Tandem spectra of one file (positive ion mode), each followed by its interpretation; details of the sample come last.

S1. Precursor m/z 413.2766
- (70.066 : 81) C4H8N+
- (71.069 : 3)
- (72.081 : 12) C4H10N+
- (84.081 : 4)
- (86.097 : 52) C5H12N+
- (110.071 : 2)
- (116.071 : 9) C5H10NO2+
- (120.081 : 5) C8H10N+
- (129.103 : 2)
- (132.102 : 3)
- (136.076 : 3)
- (141.103 : 2)
- (143.118 : 3)
- (157.134 : 18) C8H17N2O+
- (159.092 : 2)
- (179.071 : 4)
- (183.150 : 4)
- (185.129 : 10) C9H17N2O2+
- (185.165 : 3)
- (187.087 : 3)
- (189.124 : 2)
- (213.160 : 3)
- (229.155 : 100) C11H21N2O3+ (loss of C9H16N2O2)
- (230.159 : 13)
- (231.171 : 3)
- (255.150 : 3)
- (272.176 : 5)
- (302.112 : 2)
ID: C20H37N4O5+; most likely C20H36N4O5 as [M+H]+. No structure assigned. Likely class: Polypeptides. (p = 0.99). tR 165 s.

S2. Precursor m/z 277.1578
- (56.050 : 51) C3H6N+
- (61.011 : 11) C2H5S+
- (70.066 : 5) C4H8N+
- (72.081 : 12) C4H10N+
- (74.060 : 10) C3H8NO+
- (86.097 : 48) C5H12N+ (loss of C7H13NO3S)
- (91.890 : 4)
- (104.053 : 100) C4H10NS+ (loss of C8H15NO3)
- (105.057 : 7)
- (120.081 : 75) C8H10N+ (loss of C4H15NO3S)
- (132.102 : 7) C6H14NO2+ (loss of C6H11NOS)
- (139.040 : 6) C7H7O3+ (loss of C5H18N2S)
- (146.118 : 60) C7H16NO2+ (loss of C5H9NOS)
- (149.024 : 6)
- (149.060 : 14) C9H9O2+ (loss of C3H16N2OS)
- (161.060 : 4)
- (163.076 : 5)
- (166.087 : 6) C9H12NO2+ (loss of C3H13NOS)
- (172.116 : 7) C9H18NS+ (loss of C3H7NO3)
- (180.102 : 6) C10H14NO2+ (loss of C2H11NOS)
- (189.055 : 13)
- (215.107 : 5)
- (217.137 : 7) C10H21N2OS+ (loss of C2H4O2)
- (218.081 : 5)
- (229.155 : 6) C11H21N2O3+ (loss of CH4S)
- (232.097 : 5)
- (260.092 : 8)
- (277.158 : 13) C12H25N2O3S+ (precursor)
ID: C12H25N2O3S+; most likely C12H24N2O3S as [M+H]+. No structure assigned. Likely class: Carboxylic acids and derivatives. (p = 0.93). tR 167 s.
Chance of each structure for C12H24N2O3S [M+H]+: COC(=O)C(CC(C)C)NC(=O)C(N)CCSC (in silico), p=0.18 | none of these, p=0.82

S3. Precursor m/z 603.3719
- (70.066 : 27) C4H8N+
- (72.081 : 30) C4H10N+
- (84.081 : 7) C5H10N+
- (86.097 : 100) C5H12N+
- (91.889 : 5)
- (120.081 : 14) C8H10N+
- (129.102 : 6) C6H13N2O+
- (132.102 : 6) C6H14NO2+
- (143.118 : 66) C7H15N2O+
- (146.118 : 5) C7H16NO2+
- (155.118 : 4) C8H15N2O+
- (159.092 : 5) C10H11N2+
- (171.077 : 11) C7H11N2O3+
- (171.113 : 40) C8H15N2O2+
- (173.129 : 19) C8H17N2O2+
- (189.087 : 6) C7H13N2O4+
- (201.124 : 15) C9H17N2O3+
- (211.181 : 5) C12H23N2O+
- (230.114 : 9) C9H16N3O4+
- (245.186 : 9) C12H25N2O3+
- (254.150 : 9) C12H20N3O3+
- (272.161 : 8) C12H22N3O4+
- (284.160 : 15) C13H22N3O4+
- (323.172 : 17) C15H23N4O4+
- (324.175 : 5)
- (341.182 : 14)
- (355.198 : 7)
- (454.266 : 6) C21H36N5O6+ (loss of C6H15NO3)
ID: C27H51N6O9+; most likely C27H50N6O9 as [M+H]+. No structure assigned. Likely class: Carboxylic acids and derivatives. (p = 0.96). tR 172 s.

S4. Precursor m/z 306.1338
- (86.097 : 5) C5H12N+
- (100.076 : 3)
- (104.053 : 2)
- (115.055 : 2)
- (123.044 : 2)
- (124.076 : 6) C7H10NO+ (loss of C9H10O4)
- (126.128 : 2)
- (132.102 : 3)
- (133.065 : 4)
- (136.076 : 3)
- (137.060 : 3)
- (138.092 : 3)
- (143.049 : 2)
- (147.044 : 6) C9H7O2+ (loss of C7H13NO3)
- (161.060 : 9) C10H9O2+ (loss of C6H11NO3)
- (164.071 : 16) C9H10NO2+ (loss of C7H10O3)
- (166.087 : 5) C9H12NO2+ (loss of C7H8O3)
- (171.045 : 6) C11H7O2+ (loss of C5H13NO3)
- (182.082 : 6) C9H12NO3+ (loss of C7H8O2)
- (184.097 : 2)
- (189.055 : 100) C11H9O3+ (loss of C5H11NO2)
- (190.059 : 12)
- (306.133 : 5) C16H20NO5+ (precursor)
ID: C16H20NO5+; most likely C16H19NO5 as [M+H]+. No structure assigned. (p = 0.95). tR 177 s.
Chance of each structure for C16H19NO5 [M+H]+: CC(C)C(NC(=O)C=CC=Cc1ccc(O)c(O)c1)C(=O)O (in silico), p=0.15 | CC(C)C(NC(=O)C=CC=Cc1cc(O)cc(O)c1)C(=O)O (in silico), p=0.06 | none of these, p=0.79

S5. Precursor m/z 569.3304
- (70.066 : 43) C4H8N+
- (72.081 : 28) C4H10N+
- (81.034 : 7) C5H5O+
- (84.045 : 41) C4H6NO+
- (84.081 : 8) C5H10N+
- (86.097 : 72) C5H12N+
- (101.071 : 89) C4H9N2O+
- (102.075 : 5)
- (107.049 : 24) C7H7O+
- (118.087 : 11) C5H12NO2+
- (120.081 : 49) C8H10N+
- (128.108 : 5) C7H14NO+
- (129.067 : 8) C5H9N2O2+
- (136.077 : 8) C8H10NO+
- (166.087 : 18) C9H12NO2+
- (169.134 : 5) C9H17N2O+
- (183.113 : 40) C9H15N2O2+
- (197.129 : 8) C10H17N2O2+
- (211.108 : 25) C10H15N2O3+
- (213.124 : 8) C10H17N2O3+
- (215.140 : 5) C10H19N2O3+
- (228.135 : 11) C10H18N3O3+
- (229.155 : 9) C11H21N2O3+
- (231.171 : 9) C11H23N2O3+
- (233.165 : 11) C14H21N2O+
- (311.172 : 6) C14H23N4O4+
- (339.167 : 100) C15H23N4O5+
- (340.170 : 15)
ID: C26H45N6O8+; most likely C26H44N6O8 as [M+H]+. No structure assigned. (p = 0.91). tR 180 s.
Chance of each structure for C26H44N6O8 [M+H]+: CCC(C)C(NC(=O)C(CCC(N)=O)NC(=O)C(NC(=O)C1CCC(=O)N1)C(C)C)C(=O)NC(C(=O)O)C(C)C (in silico), p=0.06 | CC(C)CC(NC(=O)C(CCC(N)=O)NC(=O)C(NC(=O)C1CCC(=O)N1)C(C)C)C(=O)NC(C(=O)O)C(C)C (in silico), p=0.05 | none of these, p=0.89

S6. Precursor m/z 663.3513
- (70.065 : 94) C4H8N+
- (71.069 : 4)
- (72.081 : 22) C4H10N+
- (81.034 : 3)
- (84.045 : 3)
- (84.081 : 4) C5H10N+
- (86.097 : 11) C5H12N+
- (87.044 : 4)
- (89.060 : 20)
- (91.890 : 5)
- (95.049 : 3)
- (120.081 : 8) C8H10N+
- (127.039 : 3)
- (129.103 : 3)
- (133.086 : 9)
- (136.076 : 33) C8H10NO+
- (137.080 : 3)
- (171.150 : 19) C9H19N2O+
- (188.071 : 14) C11H10NO2+
- (199.145 : 9) C10H19N2O2+
- (205.098 : 12) C11H13N2O2+
- (233.129 : 5) C13H17N2O2+
- (261.124 : 4) C14H17N2O3+
- (274.859 : 3)
- (302.150 : 100) C16H20N3O3+
- (303.154 : 16)
- (465.214 : 5) C25H29N4O5+ (loss of C10H18N2O2)
- (582.889 : 3)
ID: C35H47N6O7+; most likely C35H46N6O7 as [M+H]+. No structure assigned. Likely class: Polypeptides. (p = 0.98). tR 186 s.
Chance of each structure for C35H46N6O7 [M+H]+: Tynorphin, CC(C)C(N)C(=O)NC(C(=O)NC(Cc1ccc(O)cc1)C(=O)N1CCCC1C(=O)NC(Cc1c[nH]c2ccccc12)C(=O)O)C(C)C, p=0.48 | none of these, p=0.52

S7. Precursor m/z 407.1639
- (69.070 : 6) C5H9+
- (70.065 : 7) C4H8N+
- (81.034 : 6) C5H5O+
- (84.081 : 6) C5H10N+
- (86.097 : 32) C5H12N+
- (88.039 : 17) C3H6NO2+
- (107.049 : 34) C7H7O+
- (112.076 : 18) C6H10NO+
- (120.081 : 14) C8H10N+
- (146.118 : 8) C7H16NO2+
- (153.055 : 4) C8H9O3+
- (185.081 : 5) C9H13O4+
- (193.033 : 4) C10H9O2S+
- (197.082 : 16) C10H13O4+
- (203.071 : 6) C12H11O3+
- (205.032 : 6) C11H9O2S+
- (233.027 : 100) C12H9O3S+ (loss of C8H18N2O2)
- (234.031 : 12)
- (235.042 : 12) C12H11O3S+ (loss of C8H16N2O2)
- (235.108 : 11) C12H15N2O3+ (loss of C8H12O2S)
- (274.144 : 8) C16H20NO3+ (loss of C4H7NO2S)
- (276.070 : 8) C14H14NO3S+ (loss of C6H13NO2)
- (293.139 : 6) C16H21O5+ (loss of C4H6N2S)
- (294.080 : 11) C14H16NO4S+ (loss of C6H11NO)
- (318.117 : 6) C17H20NO3S+ (loss of C3H7NO2)
- (322.075 : 15) C15H16NO5S+ (loss of C5H11N)
- (341.103 : 4)
- (407.164 : 17) C20H27N2O5S+ (precursor)
ID: C20H27N2O5S+; most likely C20H26N2O5S as [M+H]+. No structure assigned. Likely class: Carboxylic acids and derivatives. (p = 0.92). tR 189 s.

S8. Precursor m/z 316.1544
- (81.034 : 2)
- (81.070 : 3)
- (84.081 : 20) C5H10N+
- (86.097 : 9) C5H12N+
- (102.092 : 25) C5H12NO+
- (103.054 : 3)
- (121.065 : 100) C8H9O+ (loss of C10H13NO3)
- (122.068 : 8)
- (123.044 : 3)
- (128.071 : 12) C6H10NO2+ (loss of C12H12O2)
- (131.049 : 7) C9H7O+ (loss of C9H15NO3)
- (135.117 : 2)
- (137.060 : 43) C8H9O2+ (loss of C10H13NO2)
- (138.064 : 4)
- (138.092 : 47) C8H12NO+ (loss of C10H10O3)
- (139.095 : 6)
- (141.070 : 3)
- (149.060 : 26) C9H9O2+ (loss of C9H13NO2)
- (151.076 : 2)
- (169.065 : 13) C12H9O+ (loss of C6H13NO3)
- (187.076 : 6) C12H11O2+ (loss of C6H11NO2)
- (189.092 : 3)
- (199.076 : 2)
- (215.071 : 18) C13H11O3+ (loss of C5H11NO)
- (216.074 : 3)
- (217.086 : 3)
- (299.091 : 3)
- (316.154 : 19) C18H22NO4+ (precursor)
ID: C18H22NO4+; most likely C18H21NO4 as [M+H]+. No structure assigned. Likely class: Phenols. (p = 0.96). tR 189 s.
Chance of each structure for C18H21NO4 [M+H]+: n-dihydroferuloyltyramine, COc1cc(CCC(=O)NCCc2ccc(O)cc2)ccc1O, p=0.45 | none of these, p=0.55

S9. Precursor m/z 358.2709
- (69.070 : 2)
- (72.081 : 41) C4H10N+
- (81.034 : 3)
- (84.081 : 2)
- (85.029 : 4) C4H5O2+
- (86.097 : 100) C5H12N+
- (87.100 : 6)
- (89.060 : 6)
- (93.070 : 3)
- (105.070 : 3)
- (116.071 : 3)
- (118.086 : 2)
- (130.066 : 2)
- (132.102 : 13) C6H14NO2+
- (133.086 : 3)
- (146.118 : 24) C7H16NO2+
- (185.165 : 44) C10H21N2O+ (loss of C8H15NO3)
- (186.169 : 4)
- (199.181 : 27) C11H23N2O+ (loss of C7H13NO3)
- (200.129 : 3)
- (200.184 : 3)
- (213.160 : 19) C11H21N2O2+ (loss of C7H15NO2)
- (214.163 : 3)
- (227.175 : 10) C12H23N2O2+ (loss of C6H13NO2)
- (228.105 : 2)
- (245.186 : 5) C12H25N2O3+ (loss of C6H11NO)
- (255.067 : 2)
- (259.202 : 6) C13H27N2O3+ (loss of C5H9NO)
ID: C18H36N3O4+; most likely C18H35N3O4 as [M+H]+. No structure assigned. Likely class: Polypeptides. (p = 0.94). tR 189 s.

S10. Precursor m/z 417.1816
- (86.097 : 3)
- (107.049 : 100) C7H7O+
- (108.053 : 8)
- (111.044 : 2)
- (120.081 : 3)
- (129.055 : 3)
- (130.066 : 52) C9H8N+
- (131.069 : 4)
- (144.081 : 3)
- (146.061 : 8) C9H8NO+
- (188.071 : 73) C11H10NO2+
- (189.075 : 9)
- (200.072 : 3)
- (201.113 : 3)
- (205.098 : 4)
- (234.092 : 9) C16H12NO+ (loss of C9H13NO3)
- (235.095 : 2)
- (236.107 : 5) C16H14NO+ (loss of C9H11NO3)
- (248.107 : 4)
- (293.150 : 3)
- (294.113 : 88) C18H16NO3+ (loss of C7H9NO)
- (294.137 : 34) C18H18N2O2+•
- (295.116 : 20)
- (295.140 : 4)
- (311.139 : 15) C18H19N2O3+ (loss of C7H6O)
- (312.143 : 3)
- (400.154 : 11) C25H22NO4+ (loss of NH3)
- (401.158 : 4)
ID: C25H25N2O4+; most likely C25H24N2O4 as [M+H]+. No structure assigned. (p = 0.97). tR 193 s.

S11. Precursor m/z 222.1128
- (79.055 : 6) C6H7+ (loss of C6H9NO3)
- (84.045 : 4) C4H6NO+ (loss of C8H10O2)
- (91.889 : 7)
- (93.070 : 6) C7H9+ (loss of C5H7NO3)
- (95.086 : 4) C7H11+ (loss of C5H5NO3)
- (107.086 : 5) C8H11+ (loss of C4H5NO3)
- (113.964 : 19)
- (119.049 : 5) C8H7O+ (loss of C4H9NO2)
- (120.081 : 8) C8H10N+ (loss of C4H6O3)
- (121.102 : 6) C9H13+ (loss of C3H3NO3)
- (126.055 : 12) C6H8NO2+ (loss of C6H8O)
- (137.965 : 4)
- (138.055 : 23) C7H8NO2+ (loss of C5H8O)
- (141.959 : 15)
- (144.066 : 5) C6H10NO3+ (loss of C6H6)
- (155.975 : 8)
- (156.983 : 6)
- (159.969 : 9)
- (162.092 : 100) C10H12NO+ (loss of C2H4O2)
- (163.095 : 11)
- (165.055 : 5) C9H9O3+ (loss of C3H7N)
- (168.066 : 4) C8H10NO3+ (loss of C4H6)
- (177.957 : 9)
- (178.123 : 5) C11H16NO+ (loss of CO2)
- (180.102 : 55) C10H14NO2+ (loss of C2H2O)
- (181.106 : 5)
- (200.973 : 8)
- (222.113 : 81) C12H16NO3+ (precursor)
ID: Ion formula C12H16NO3+; adduct and structure open. (p = 0.96). tR 195 s.

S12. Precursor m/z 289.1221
- (67.055 : 7) C5H7+
- (81.070 : 8) C6H9+
- (84.045 : 50) C4H6NO+
- (85.029 : 19) C4H5O2+
- (86.097 : 100) C5H12N+
- (87.100 : 8)
- (95.086 : 5) C7H11+ (loss of C5H10N2O4S)
- (109.065 : 5) C7H9O+ (loss of C5H12N2O3S)
- (109.101 : 6) C8H13+ (loss of C4H8N2O4S)
- (112.022 : 10) C5H6NS+ (loss of C7H15NO4)
- (114.037 : 93) C5H8NS+ (loss of C7H13NO4)
- (130.033 : 50) C5H8NOS+ (loss of C7H13NO3)
- (132.102 : 55) C6H14NO2+ (loss of C6H7NO2S)
- (133.101 : 5) C10H13+ (loss of C2H8N2O4S)
- (135.081 : 5) C9H11O+ (loss of C3H10N2O3S)
- (140.017 : 11) C6H6NOS+ (loss of C6H15NO3)
- (166.086 : 29) C9H12NO2+ (loss of C3H9NO2S)
- (169.086 : 6) C9H13O3+ (loss of C3H8N2OS)
- (172.079 : 5) C8H14NOS+ (loss of C4H7NO3)
- (219.138 : 5)
- (225.106 : 7) C11H17N2OS+ (loss of CH2O2 + H2O)
- (225.124 : 9) C11H17N2O3+ (loss of CH4OS)
- (243.116 : 71) C11H19N2O2S+ (loss of CH2O2)
- (244.120 : 13)
- (271.098 : 5)
- (271.112 : 13) C12H19N2O3S+ (loss of H2O)
- (273.076 : 5)
- (289.121 : 41) C12H21N2O4S+ (precursor)
ID: C12H21N2O4S+; most likely C12H20N2O4S as [M+H]+. No structure assigned. Likely class: Carboxylic acids and derivatives. (p = 0.75). tR 195 s.

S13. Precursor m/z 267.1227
- (55.018 : 15) C3H3O+
- (55.055 : 26) C4H7+
- (60.081 : 12)
- (69.070 : 10) C5H9+ (loss of C9H10O5)
- (81.070 : 12) C6H9+ (loss of C8H10O5)
- (83.086 : 29) C6H11+ (loss of C8H8O5)
- (85.029 : 62) C4H5O2+ (loss of C10H14O3)
- (95.086 : 13) C7H11+ (loss of C7H8O5)
- (101.024 : 27) C4H5O3+ (loss of C10H14O2)
- (122.027 : 24)
- (133.102 : 9) C10H13+ (loss of C4H6O5)
- (149.096 : 62) C10H13O+ (loss of C4H6O4)
- (153.055 : 21) C8H9O3+ (loss of C6H10O2)
- (163.112 : 9) C11H15O+ (loss of C3H4O4)
- (165.055 : 82) C9H9O3+ (loss of C5H10O2)
- (175.112 : 8) C12H15O+ (loss of C2H4O4)
- (189.092 : 24) C12H13O2+ (loss of C2H6O3)
- (193.050 : 10) C10H9O4+ (loss of C4H10O)
- (203.107 : 52) C13H15O2+ (loss of CH2O2 + H2O)
- (204.111 : 8)
- (207.102 : 91) C12H15O3+ (loss of C2H4O2)
- (208.105 : 14)
- (211.061 : 18) C10H11O5+ (loss of C4H8)
- (221.118 : 29) C13H17O3+ (loss of CH2O2)
- (231.102 : 28) C14H15O3+ (loss of 2 H2O)
- (249.112 : 21) C14H17O4+ (loss of H2O)
- (253.118 : 13)
- (267.122 : 100) C14H19O5+ (precursor)
ID: Best ion formula, uncertain: C14H19O5+. (p = 0.79). tR 196 s.

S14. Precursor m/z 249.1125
- (55.055 : 20) C4H7+ (loss of C10H10O4)
- (81.070 : 10) C6H9+ (loss of C8H8O4)
- (85.029 : 12) C4H5O2+ (loss of C10H12O2)
- (86.097 : 10)
- (93.070 : 6) C7H9+ (loss of C7H8O4)
- (97.065 : 6) C6H9O+ (loss of C8H8O3)
- (105.070 : 6) C8H9+ (loss of C6H8O4)
- (119.086 : 6) C9H11+ (loss of C5H6O4)
- (121.065 : 9) C8H9O+ (loss of C6H8O3)
- (121.102 : 6) C9H13+ (loss of C5H4O4)
- (131.086 : 7) C10H11+ (loss of C4H6O4)
- (135.045 : 5) C8H7O2+ (loss of C6H10O2)
- (149.060 : 8) C9H9O2+ (loss of C5H8O2)
- (153.055 : 44) C8H9O3+ (loss of C6H8O)
- (154.058 : 6)
- (159.117 : 8) C12H15+ (loss of C2H2O4)
- (161.097 : 8) C11H13O+ (loss of C3H4O3)
- (163.039 : 30) C9H7O3+ (loss of C5H10O)
- (165.055 : 20) C9H9O3+ (loss of C5H8O)
- (189.056 : 7) C11H9O3+ (loss of C3H8O)
- (189.092 : 33) C12H13O2+ (loss of C2H4O2)
- (197.219 : 6)
- (203.107 : 13) C13H15O2+ (loss of CH2O2)
- (205.088 : 5)
- (207.102 : 100) C12H15O3+ (loss of C2H2O)
- (208.106 : 11)
- (230.174 : 6)
- (249.112 : 13) C14H17O4+ (precursor)
ID: The ion is best explained as C14H17O4+. May be an in-source fragment of S13. tR 197 s.

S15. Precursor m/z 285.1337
- (81.070 : 10) C6H9+
- (85.029 : 7) C4H5O2+
- (86.097 : 7)
- (95.086 : 6) C7H11+ (loss of C7H10O6)
- (101.024 : 10) C4H5O3+ (loss of C10H16O3)
- (107.086 : 11) C8H11+ (loss of C6H10O6)
- (121.065 : 10) C8H9O+ (loss of C6H12O5)
- (121.101 : 7) C9H13+ (loss of C5H8O6)
- (145.102 : 11) C11H13+ (loss of C3H8O6)
- (147.044 : 15) C9H7O2+ (loss of C5H14O4)
- (149.096 : 19) C10H13O+ (loss of C4H8O5)
- (153.055 : 22) C8H9O3+ (loss of C6H12O3)
- (165.055 : 42) C9H9O3+ (loss of C5H12O3)
- (167.071 : 32) C9H11O3+ (loss of C5H10O3)
- (189.055 : 23) C11H9O3+ (loss of C3H12O3)
- (189.092 : 14) C12H13O2+ (loss of C2H8O4)
- (193.050 : 11)
- (203.107 : 20) C13H15O2+ (loss of CH6O4)
- (205.123 : 11) C13H17O2+ (loss of CH4O4)
- (207.102 : 100) C12H15O3+ (loss of C2H6O3)
- (208.106 : 10)
- (211.061 : 25) C10H11O5+ (loss of C4H10O)
- (221.118 : 16) C13H17O3+ (loss of CH2O2 + H2O)
- (223.133 : 10) C13H19O3+ (loss of CH2O3)
- (231.102 : 11) C14H15O3+ (loss of 3 H2O)
- (249.112 : 37) C14H17O4+ (loss of 2 H2O)
- (250.116 : 6)
- (267.123 : 32) C14H19O5+ (loss of H2O)
ID: C14H21O6+; most likely C14H20O6 as [M+H]+. No structure assigned. (p = 0.96). tR 197 s.
Chance of each structure for C14H20O6 [M+H]+: Cc1c(CCCC(C)O)oc(CCC(=O)O)c1C(=O)O, p=0.21 | none of these, p=0.79

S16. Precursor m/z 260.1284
- (55.055 : 2)
- (70.066 : 4)
- (72.081 : 9)
- (98.060 : 10) C5H8NO+ (loss of C10H10O2)
- (115.055 : 2) C9H7+ (loss of C6H11NO3)
- (123.044 : 15) C7H7O2+ (loss of C8H11NO)
- (133.065 : 4) C9H9O+ (loss of C6H9NO2)
- (137.084 : 2)
- (138.092 : 12)
- (143.049 : 2) C10H7O+ (loss of C5H11NO2)
- (147.044 : 8) C9H7O2+ (loss of C6H11NO)
- (161.060 : 10) C10H9O2+ (loss of C5H9NO)
- (171.044 : 6) C11H7O2+ (loss of C4H11NO)
- (189.055 : 79) C11H9O3+ (loss of C4H9N)
- (190.058 : 9)
- (216.102 : 2)
- (227.128 : 2)
- (260.128 : 100) C15H18NO3+ (precursor)
ID: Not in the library, but it fragments like Piperyline (O=C(C=CC=Cc1ccc2c(c1)OCO2)N1CCCC1) offset by -12.0000 = -C. Ion C15H18NO3+, neutral C15H17NO3. The formula is firmer than the structure. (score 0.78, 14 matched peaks). tR 197 s.

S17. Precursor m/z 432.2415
- (67.055 : 6) C5H7+
- (69.070 : 14) C5H9+
- (71.086 : 8) C5H11+
- (81.070 : 8) C6H9+
- (83.086 : 6) C6H11+
- (85.029 : 18) C4H5O2+
- (86.097 : 8) C5H12N+
- (93.070 : 8) C7H9+
- (99.081 : 6) C6H11O+
- (105.070 : 5) C8H9+
- (109.101 : 10) C8H13+
- (119.086 : 7) C9H11+
- (121.102 : 7) C9H13+
- (122.027 : 7) C3H8NO2S+
- (125.097 : 7) C8H13O+
- (139.112 : 20) C9H15O+
- (147.117 : 6) C11H15+
- (151.112 : 36) C10H15O+
- (155.107 : 8) C9H15O2+
- (159.117 : 6) C12H15+
- (173.118 : 14) C9H17O3+
- (177.128 : 7) C12H17O+
- (180.102 : 6) C10H14NO2+
- (275.200 : 12) C18H27O2+ (loss of C3H11NO4S)
- (277.217 : 6) C18H29O2+ (loss of C3H9NO4S)
- (293.211 : 100) C18H29O3+ (loss of C3H9NO3S)
- (294.215 : 18)
- (414.231 : 7) C21H36NO5S+ (loss of H2O)
ID: Best ion formula, uncertain: C21H38NO6S+. (p = 0.74). tR 203 s.

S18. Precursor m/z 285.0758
- (67.054 : 1) C5H7+
- (81.070 : 3)
- (85.029 : 2) C4H5O2+
- (86.097 : 2)
- (93.070 : 1)
- (95.049 : 1) C6H7O+ (loss of C10H6O4)
- (95.086 : 1)
- (105.070 : 2) C8H9+ (loss of C8H4O5)
- (107.086 : 3)
- (121.101 : 2)
- (171.213 : 1)
- (216.155 : 1)
- (223.005 : 1)
- (250.039 : 1)
- (269.035 : 1)
- (270.053 : 7) C15H10O5+•
- (271.056 : 1)
- (285.076 : 100) C16H13O5+ (precursor)
ID: Ion C16H13O5+; neutral C16H12O5, RDBE 11; structure open. tR 205 s.

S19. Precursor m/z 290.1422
- (67.055 : 10) C5H7+
- (69.070 : 3)
- (81.070 : 25) C6H9+
- (88.039 : 3)
- (95.086 : 2)
- (109.101 : 3)
- (122.027 : 3)
- (123.117 : 34) C9H15+ (loss of C4H9NO4S)
- (124.120 : 3)
- (132.012 : 2)
- (133.102 : 3)
- (151.112 : 5) C10H15O+ (loss of C3H9NO3S)
- (155.089 : 3)
- (166.086 : 100) C9H12NO2+ (loss of C4H12O2S)
- (167.090 : 5)
- (169.123 : 10) C10H17O2+ (loss of C3H7NO2S)
- (230.121 : 3)
- (244.137 : 8) C12H22NO2S+ (loss of CH2O2)
- (272.132 : 6) C13H22NO3S+ (loss of H2O)
- (290.142 : 7) C13H24NO4S+ (precursor)
ID: C13H24NO4S+; most likely C13H23NO4S as [M+H]+. No structure assigned. Likely class: Carboxylic acids and derivatives. (p = 0.75). tR 206 s.

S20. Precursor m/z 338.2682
- (62.061 : 100) C2H8NO+
- (67.055 : 8) C5H7+
- (71.086 : 7) C5H11+
- (79.055 : 6) C6H7+
- (81.034 : 5) C5H5O+
- (81.070 : 9) C6H9+
- (85.029 : 10) C4H5O2+
- (91.889 : 5)
- (93.070 : 5) C7H9+
- (95.086 : 8) C7H11+
- (97.065 : 4) C6H9O+
- (105.070 : 6) C8H9+
- (107.086 : 6) C8H11+
- (109.102 : 8) C8H13+
- (119.086 : 5) C9H11+
- (124.112 : 4) C8H14N+
- (147.117 : 4) C11H15+ (loss of C9H21NO3)
- (161.133 : 7) C12H17+ (loss of C8H19NO3)
- (196.134 : 25) C11H18NO2+ (loss of C9H18O)
- (198.150 : 10) C11H20NO2+ (loss of C9H16O)
- (214.144 : 39) C11H20NO3+ (loss of C9H16)
- (222.186 : 6) C14H24NO+ (loss of C6H12O2)
- (240.196 : 9) C14H26NO2+ (loss of C6H10O)
- (259.205 : 4) C18H27O+ (loss of C2H9NO2)
- (277.217 : 5) C18H29O2+ (loss of C2H7NO)
- (320.259 : 56) C20H34NO2+ (loss of H2O)
- (321.262 : 19)
- (338.270 : 21) C20H36NO3+ (precursor)
ID: Ion formula C20H36NO3+; adduct and structure open. (p = 1.00). tR 207 s.

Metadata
Species: Homo sapiens
Mass spectrometer: Q Exactive
Preparation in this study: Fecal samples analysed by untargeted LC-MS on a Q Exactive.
Material: feces
Clinical group: inflammatory bowel disease
Study: IBD Stool Samples Metabolomics
MassIVE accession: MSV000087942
